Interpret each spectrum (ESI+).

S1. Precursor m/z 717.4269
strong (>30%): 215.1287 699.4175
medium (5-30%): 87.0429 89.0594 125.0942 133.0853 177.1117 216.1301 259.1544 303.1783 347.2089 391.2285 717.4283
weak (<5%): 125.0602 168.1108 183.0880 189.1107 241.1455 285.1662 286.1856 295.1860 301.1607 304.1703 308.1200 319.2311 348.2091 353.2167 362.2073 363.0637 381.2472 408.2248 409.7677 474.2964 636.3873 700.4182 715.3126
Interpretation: C33H65O16+; most likely C33H64O16 as [M+H]+. No structure assigned. Retention 238 s.
Annotated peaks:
- 717.4283 C33H65O16+ (precursor)
- 699.4175 C33H63O15+
- 391.2285 C26H31O3+
- 353.2167 C16H33O8+
- 303.1783 C15H27O6+
- 259.1544 C13H23O5+
- 215.1287 C11H19O4+
- 189.1107 C9H17O4+
- 177.1117 C8H17O4+
- 89.0594 C4H9O2+
- 87.0429 C4H7O2+
Candidates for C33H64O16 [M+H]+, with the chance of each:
- O=C(O)CCCCCCCC(=O)OCCOCCOCCOCCOCCOCCOCCOCCOCCOCCOCCOCCO (in silico) (0.21)
- none of these (0.79)

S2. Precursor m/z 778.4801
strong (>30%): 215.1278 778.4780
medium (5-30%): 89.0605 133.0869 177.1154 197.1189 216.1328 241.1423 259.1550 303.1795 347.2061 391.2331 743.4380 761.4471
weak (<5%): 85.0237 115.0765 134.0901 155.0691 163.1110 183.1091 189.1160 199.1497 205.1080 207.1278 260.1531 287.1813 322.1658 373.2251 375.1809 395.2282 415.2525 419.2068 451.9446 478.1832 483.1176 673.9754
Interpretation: C35H72NO17+; most likely C35H68O17 as [M+NH4]+. No structure assigned. Retention 239 s.
Annotated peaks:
- 778.4780 C35H72NO17+ (precursor)
- 761.4471 C35H69O17+
- 743.4380 C35H67O16+
- 395.2282 C18H35O9+
- 391.2331 C19H35O8+
- 347.2061 C17H31O7+
- 303.1795 C15H27O6+
- 259.1550 C13H23O5+
- 241.1423 C13H21O4+
- 215.1278 C11H19O4+
- 197.1189 C14H15N+•
- 163.1110 C11H15O+
- 89.0605 C4H9O2+
Candidates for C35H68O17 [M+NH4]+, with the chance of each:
- O=C(O)CCCCCCCC(=O)OCCOCCOCCOCCOCCOCCOCCOCCOCCOCCOCCOCCOCCO (in silico) (0.22)
- none of these (0.78)

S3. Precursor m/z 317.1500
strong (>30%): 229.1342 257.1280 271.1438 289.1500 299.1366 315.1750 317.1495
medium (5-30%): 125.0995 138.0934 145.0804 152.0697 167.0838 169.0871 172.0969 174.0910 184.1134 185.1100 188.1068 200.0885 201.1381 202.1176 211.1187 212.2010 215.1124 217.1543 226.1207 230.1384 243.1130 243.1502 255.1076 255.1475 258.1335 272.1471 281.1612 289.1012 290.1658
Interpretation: C17H21N2O4+; most likely C17H20N2O4 as [M+H]+. No structure assigned. Retention 240 s.
Annotated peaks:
- 317.1495 C17H21N2O4+ (precursor)
- 299.1366 C17H19N2O3+
- 271.1438 C16H19N2O2+
- 257.1280 C15H17N2O2+
- 255.1475 C16H19N2O+
- 243.1502 C15H19N2O+
- 243.1130 C14H15N2O2+
- 229.1342 C14H17N2O+
- 201.1381 C13H17N2+
- 188.1068 C12H14NO+
- 174.0910 C11H12NO+
- 172.0969 C8H14NO3+
- 152.0697 C8H10NO2+

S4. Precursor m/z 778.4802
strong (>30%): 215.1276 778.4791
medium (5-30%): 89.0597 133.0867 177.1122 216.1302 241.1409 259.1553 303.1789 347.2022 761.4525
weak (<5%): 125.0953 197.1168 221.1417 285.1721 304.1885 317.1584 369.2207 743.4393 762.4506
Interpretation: C35H72NO17+; most likely C35H68O17 as [M+NH4]+. No structure assigned. Retention 241 s.
Annotated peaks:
- 778.4791 C35H72NO17+ (precursor)
- 761.4525 C35H69O17+
- 743.4393 C35H67O16+
- 303.1789 C15H27O6+
- 259.1553 C16H21NO2+•
- 215.1276 C11H19O4+
- 177.1122 C8H17O4+
- 89.0597 C4H9O2+
Candidates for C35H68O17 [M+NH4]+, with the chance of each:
- O=C(O)CCCCCCCC(=O)OCCOCCOCCOCCOCCOCCOCCOCCOCCOCCOCCOCCOCCO (in silico) (0.22)
- none of these (0.78)

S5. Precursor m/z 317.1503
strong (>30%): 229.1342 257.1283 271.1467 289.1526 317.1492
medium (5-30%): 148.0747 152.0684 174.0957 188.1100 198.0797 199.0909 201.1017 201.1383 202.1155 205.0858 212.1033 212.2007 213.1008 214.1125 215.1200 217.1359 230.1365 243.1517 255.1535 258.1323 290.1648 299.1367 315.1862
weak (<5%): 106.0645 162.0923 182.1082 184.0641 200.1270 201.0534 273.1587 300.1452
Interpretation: C17H21N2O4+; most likely C17H20N2O4 as [M+H]+. No structure assigned. Retention 241 s.
Annotated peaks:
- 317.1492 C17H21N2O4+ (precursor)
- 299.1367 C17H19N2O3+
- 289.1526 C16H21N2O3+
- 273.1587 C16H21N2O2+
- 257.1283 C15H17N2O2+
- 229.1342 C14H17N2O+
- 213.1008 C13H13N2O+
- 205.0858 C12H13O3+
- 201.1383 C13H17N2+
- 201.1017 C12H13N2O+
- 201.0534 C12H9O3+
- 148.0747 C9H10NO+
- 106.0645 C7H8N+

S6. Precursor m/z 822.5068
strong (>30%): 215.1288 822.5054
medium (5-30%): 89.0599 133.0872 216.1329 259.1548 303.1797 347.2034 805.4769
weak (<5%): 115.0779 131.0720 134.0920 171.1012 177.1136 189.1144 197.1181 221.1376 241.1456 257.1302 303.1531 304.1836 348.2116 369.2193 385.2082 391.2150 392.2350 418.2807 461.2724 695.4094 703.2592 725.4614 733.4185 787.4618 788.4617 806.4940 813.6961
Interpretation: The ion is C37H76NO18+. Retention 242 s.
Annotated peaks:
- 822.5054 C37H76NO18+ (precursor)
- 805.4769 C37H73O18+
- 303.1797 C15H27O6+
- 259.1548 C13H23O5+
- 215.1288 C14H17NO+•
- 197.1181 C11H17O3+
- 89.0599 C4H9O2+

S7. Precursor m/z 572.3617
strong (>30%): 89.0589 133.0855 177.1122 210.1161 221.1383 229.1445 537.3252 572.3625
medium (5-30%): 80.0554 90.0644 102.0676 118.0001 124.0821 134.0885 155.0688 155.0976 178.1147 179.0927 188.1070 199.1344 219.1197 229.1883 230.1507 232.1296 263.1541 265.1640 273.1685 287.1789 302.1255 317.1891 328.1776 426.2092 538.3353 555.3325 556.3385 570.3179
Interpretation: The ion is C26H54NO12+. Retention 244 s.
Annotated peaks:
- 572.3625 C26H54NO12+ (precursor)
- 537.3252 C26H49O11+
- 287.1789 C22H23+
- 273.1685 C14H25O5+
- 265.1640 C12H25O6+
- 229.1445 C12H21O4+
- 221.1383 C10H21O5+
- 199.1344 C14H17N+•
- 188.1070 C12H14NO+
- 179.0927 C10H13NO2+•
- 177.1122 C8H17O4+
- 89.0589 C4H9O2+

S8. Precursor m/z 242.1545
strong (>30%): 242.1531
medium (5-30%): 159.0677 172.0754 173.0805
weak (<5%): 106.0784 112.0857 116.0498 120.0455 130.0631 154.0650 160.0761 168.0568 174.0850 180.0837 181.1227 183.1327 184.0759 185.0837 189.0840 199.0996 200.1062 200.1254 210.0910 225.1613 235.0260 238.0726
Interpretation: The ion is C16H20NO+. Class: Quinolines and derivatives. Retention 253 s.
Annotated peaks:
- 242.1531 C16H20NO+ (precursor)
- 200.1062 C13H14NO+
- 184.0759 C12H10NO+
- 172.0754 C11H10NO+
- 160.0761 C10H10NO+
- 159.0677 C10H9NO+•
- 154.0650 C11H8N+
- 116.0498 C8H6N+

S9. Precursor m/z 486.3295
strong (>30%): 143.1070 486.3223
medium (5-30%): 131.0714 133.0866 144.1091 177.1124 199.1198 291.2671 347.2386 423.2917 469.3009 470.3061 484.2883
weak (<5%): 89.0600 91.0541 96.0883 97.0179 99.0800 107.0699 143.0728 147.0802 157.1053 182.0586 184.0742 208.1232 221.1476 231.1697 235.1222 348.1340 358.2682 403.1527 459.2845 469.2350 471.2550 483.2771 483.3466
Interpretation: C22H48NO10+; most likely C22H44O10 as [M+NH4]+. No structure assigned. Retention 254 s.
Annotated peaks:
- 486.3223 C22H48NO10+ (precursor)
- 469.3009 C22H45O10+
- 291.2671 C20H35O+
- 184.0742 C12H10NO+
- 177.1124 C8H17O4+
- 147.0802 C10H11O+
- 143.1070 C8H15O2+
- 91.0541 C7H7+
Candidates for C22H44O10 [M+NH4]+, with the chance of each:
- CCCCCC(=O)OCCOCCOCCOCCOCCOCCOCCOCCO (0.45)
- none of these (0.55)

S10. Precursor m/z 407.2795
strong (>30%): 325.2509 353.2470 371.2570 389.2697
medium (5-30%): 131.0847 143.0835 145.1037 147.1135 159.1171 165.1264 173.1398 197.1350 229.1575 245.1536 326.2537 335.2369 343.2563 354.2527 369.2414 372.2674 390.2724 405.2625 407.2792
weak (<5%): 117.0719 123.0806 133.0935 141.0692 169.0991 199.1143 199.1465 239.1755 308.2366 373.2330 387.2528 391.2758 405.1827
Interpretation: The ion is C24H39O5+. Class: Steroids and steroid derivatives. Retention 257 s.
Annotated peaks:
- 407.2792 C24H39O5+ (precursor)
- 389.2697 C24H37O4+
- 372.2674 C24H36O3+•
- 371.2570 C24H35O3+
- 353.2470 C24H33O2+
- 335.2369 C24H31O+
- 325.2509 C23H33O+
- 245.1536 C16H21O2+
- 229.1575 C16H21O+
- 199.1465 C15H19+
- 165.1264 C11H17O+
- 159.1171 C12H15+
- 141.0692 C11H9+
- 131.0847 C10H11+
- 123.0806 C8H11O+

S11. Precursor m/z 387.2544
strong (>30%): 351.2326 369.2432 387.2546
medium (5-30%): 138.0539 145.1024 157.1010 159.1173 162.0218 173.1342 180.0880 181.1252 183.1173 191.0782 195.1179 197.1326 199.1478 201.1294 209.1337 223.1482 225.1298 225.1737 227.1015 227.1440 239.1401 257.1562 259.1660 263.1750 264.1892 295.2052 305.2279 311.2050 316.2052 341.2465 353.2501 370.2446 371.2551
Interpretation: The ion is C24H35O4+. Class: Steroids and steroid derivatives. May be an in-source fragment. Retention 259 s.
Annotated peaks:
- 387.2546 C24H35O4+ (precursor)
- 369.2432 C24H33O3+
- 351.2326 C24H31O2+
- 341.2465 C23H33O2+
- 295.2052 C21H27O+
- 227.1440 C16H19O+
- 223.1482 C17H19+
- 199.1478 C15H19+
- 197.1326 C15H17+
- 183.1173 C14H15+
- 159.1173 C12H15+
- 157.1010 C12H13+

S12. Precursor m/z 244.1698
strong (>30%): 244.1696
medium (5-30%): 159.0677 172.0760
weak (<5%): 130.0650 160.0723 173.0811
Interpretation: [M+H]+ of C16H21NO: HHQ, CCCCCCCc1cc(=O)c2ccccc2[nH]1. Class: Quinolines and derivatives. Retention 272 s.
Annotated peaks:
- 244.1696 C16H22NO+ (precursor)
- 172.0760 C11H10NO+ from *CCc1cc(=O)c2ccccc2[nH]1
- 159.0677 C10H9NO+•
- 130.0650 C9H8N+
Candidates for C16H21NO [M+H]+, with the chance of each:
- HHQ, CCCCCCCc1cc(=O)c2ccccc2[nH]1 (1.00)
- none of these (0.00)

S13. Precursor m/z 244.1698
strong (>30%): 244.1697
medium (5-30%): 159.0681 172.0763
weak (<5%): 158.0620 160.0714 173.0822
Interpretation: [M+H]+ of C16H21NO: HHQ, CCCCCCCc1cc(=O)c2ccccc2[nH]1. Class: Quinolines and derivatives. Retention 274 s.
Annotated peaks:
- 244.1697 C16H22NO+ (precursor)
- 172.0763 C11H10NO+ from *CCc1cc(=O)c2ccccc2[nH]1
- 159.0681 C10H9NO+•
Candidates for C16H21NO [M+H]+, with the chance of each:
- HHQ, CCCCCCCc1cc(=O)c2ccccc2[nH]1 (1.00)
- none of these (0.00)

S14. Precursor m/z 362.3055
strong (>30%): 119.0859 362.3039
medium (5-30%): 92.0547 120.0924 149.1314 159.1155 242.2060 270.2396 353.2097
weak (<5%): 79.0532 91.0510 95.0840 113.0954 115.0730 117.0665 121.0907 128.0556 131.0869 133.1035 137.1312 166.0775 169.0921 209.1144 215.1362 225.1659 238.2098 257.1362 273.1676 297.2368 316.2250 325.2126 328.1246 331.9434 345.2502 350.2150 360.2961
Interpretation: The ion is C23H40NO2+. Retention 283 s.
Annotated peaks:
- 362.3039 C23H40NO2+ (precursor)
- 159.1155 C12H15+
- 149.1314 C11H17+
- 120.0924 C9H12+•
- 119.0859 C9H11+
- 113.0954 C7H13O+
- 79.0532 C6H7+

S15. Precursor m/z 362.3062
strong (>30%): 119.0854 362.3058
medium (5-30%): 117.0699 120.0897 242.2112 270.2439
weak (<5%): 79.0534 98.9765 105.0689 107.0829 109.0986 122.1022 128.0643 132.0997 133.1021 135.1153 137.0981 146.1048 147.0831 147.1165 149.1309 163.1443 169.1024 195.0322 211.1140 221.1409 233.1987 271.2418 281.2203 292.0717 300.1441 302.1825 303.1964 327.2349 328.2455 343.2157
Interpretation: The ion is C23H40NO2+. Retention 284 s.
Annotated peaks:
- 362.3058 C23H40NO2+ (precursor)
- 271.2418 C20H31+
- 270.2439 C16H32NO2+
- 242.2112 C14H28NO2+
- 147.1165 C11H15+
- 119.0854 C9H11+
- 117.0699 C9H9+
- 105.0689 C8H9+
- 79.0534 C6H7+

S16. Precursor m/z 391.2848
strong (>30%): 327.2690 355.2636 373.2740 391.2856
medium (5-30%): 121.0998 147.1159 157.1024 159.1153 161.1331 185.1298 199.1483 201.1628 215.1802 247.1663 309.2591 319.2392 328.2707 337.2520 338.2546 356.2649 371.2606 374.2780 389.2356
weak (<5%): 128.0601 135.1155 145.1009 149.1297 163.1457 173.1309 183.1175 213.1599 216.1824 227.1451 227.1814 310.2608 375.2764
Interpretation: Tentative: 12-Ketolithocholic acid (C24H38O4, [M+H]+), CC(CCC(=O)O)C1CCC2C3CCC4CC(O)CCC4(C)C3CC(=O)C12C, or a close isomer. Retention 290 s.
Annotated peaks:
- 391.2856 C24H39O4+ (precursor)
- 373.2740 C24H37O3+
- 355.2636 C24H35O2+
- 337.2520 C24H33O+
- 327.2690 C23H35O+
- 309.2591 C23H33+
- 215.1802 C16H23+
- 201.1628 C15H21+
- 199.1483 C15H19+
- 161.1331 C12H17+
- 147.1159 C11H15+
- 145.1009 C11H13+

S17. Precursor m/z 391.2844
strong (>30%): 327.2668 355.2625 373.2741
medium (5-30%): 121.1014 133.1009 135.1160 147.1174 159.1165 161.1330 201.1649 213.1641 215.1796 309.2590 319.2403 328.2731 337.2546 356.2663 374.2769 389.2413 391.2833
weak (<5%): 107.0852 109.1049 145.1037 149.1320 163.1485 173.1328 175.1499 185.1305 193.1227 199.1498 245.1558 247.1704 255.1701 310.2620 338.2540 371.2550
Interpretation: Formula C24H38O4, ion [M+H]+. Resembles 12-Ketolithocholic acid (CC12C(=O)CC3C(CCC4CC(O)CCC43C)C1CCC2C(C)CCC(=O)O) but not peak for peak; possibly an isomer. (Lipids and lipid-like molecules > Steroids and steroid derivatives). Retention 291 s.
Annotated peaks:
- 391.2833 C24H39O4+ (precursor)
- 373.2741 C24H37O3+
- 355.2625 C24H35O2+
- 327.2668 C23H35O+
- 319.2403 C24H31+
- 309.2590 C23H33+
- 247.1704 C16H23O2+
- 215.1796 C16H23+
- 213.1641 C16H21+
- 173.1328 C13H17+
- 163.1485 C12H19+
- 161.1330 C12H17+
- 159.1165 C12H15+
- 149.1320 C11H17+
- 147.1174 C11H15+
- 135.1160 C10H15+
- 121.1014 C9H13+
- 107.0852 C8H11+

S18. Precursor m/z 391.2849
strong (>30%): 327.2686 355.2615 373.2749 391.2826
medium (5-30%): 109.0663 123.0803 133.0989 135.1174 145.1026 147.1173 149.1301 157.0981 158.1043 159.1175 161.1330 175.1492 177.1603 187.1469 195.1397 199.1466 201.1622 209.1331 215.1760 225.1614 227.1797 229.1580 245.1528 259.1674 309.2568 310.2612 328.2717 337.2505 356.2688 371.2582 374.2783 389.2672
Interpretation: Tentative: 12-Ketolithocholic acid (C24H38O4, [M+H]+), C1C(=O)C2(C)C(C(C)CCC(=O)O)CCC2C2CCC3CC(O)CCC3(C)C12, or a close isomer. (Lipids and lipid-like molecules > Steroids and steroid derivatives). Retention 293 s.
Annotated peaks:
- 391.2826 C24H39O4+ (precursor)
- 373.2749 C24H37O3+
- 356.2688 C24H36O2+•
- 355.2615 C24H35O2+
- 337.2505 C24H33O+
- 327.2686 C23H35O+
- 309.2568 C23H33+
- 259.1674 C17H23O2+
- 245.1528 C16H21O2+
- 229.1580 C16H21O+
- 227.1797 C17H23+
- 201.1622 C15H21+
- 199.1466 C15H19+
- 187.1469 C14H19+
- 161.1330 C12H17+
- 159.1175 C12H15+
- 147.1173 C11H15+
- 135.1174 C10H15+

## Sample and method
Organism: Homo sapiens
Mass spectrometer: maXis
Study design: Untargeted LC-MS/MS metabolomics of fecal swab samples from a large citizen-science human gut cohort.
Material: feces
Extract: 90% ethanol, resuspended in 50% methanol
Data set: AmericanGut3K dataset
